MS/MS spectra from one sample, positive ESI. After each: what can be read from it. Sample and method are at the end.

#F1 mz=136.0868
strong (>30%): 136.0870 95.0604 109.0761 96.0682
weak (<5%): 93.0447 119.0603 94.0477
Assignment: Ion formula C7H10N3+; adduct and structure open. Confidence 1.00. Observed at 705 s.
Assigned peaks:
- 93.0447: C5H5N2+
- 95.0604: C5H7N2+
- 109.0761: C6H9N2+
- 119.0603: C7H7N2+
- 136.0870: precursor

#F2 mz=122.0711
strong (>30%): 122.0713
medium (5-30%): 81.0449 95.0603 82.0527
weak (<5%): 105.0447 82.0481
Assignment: Ion formula C6H8N3+; adduct and structure open. Confidence 1.00. Observed at 710 s.
Assigned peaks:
- 81.0449: C4H5N2+
- 95.0603: C5H7N2+
- 105.0447: C6H5N2+
- 122.0713: precursor

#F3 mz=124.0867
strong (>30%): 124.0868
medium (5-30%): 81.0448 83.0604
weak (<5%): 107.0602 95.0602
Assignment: Ion formula C6H10N3+; adduct and structure open. Confidence 1.00. Observed at 748 s.
Assigned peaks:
- 81.0448: C4H5N2+
- 83.0604: C4H7N2+
- 95.0602: C5H7N2+
- 107.0602: C6H7N2+
- 124.0868: precursor

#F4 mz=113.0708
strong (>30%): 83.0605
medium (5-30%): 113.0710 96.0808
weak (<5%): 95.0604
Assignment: C5H9N2O+; most likely C5H8N2O as [M+H]+. No structure assigned. Confidence 0.82. Observed at 770 s.
Assigned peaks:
- 83.0605: C4H7N2+
- 95.0604: C5H7N2+
- 113.0710: precursor

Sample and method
MS platform: Q Exactive
This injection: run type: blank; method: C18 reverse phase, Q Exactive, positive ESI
Project: Lab ETNP 2017 and 2018
Keywords: DOM, marine metabolomes
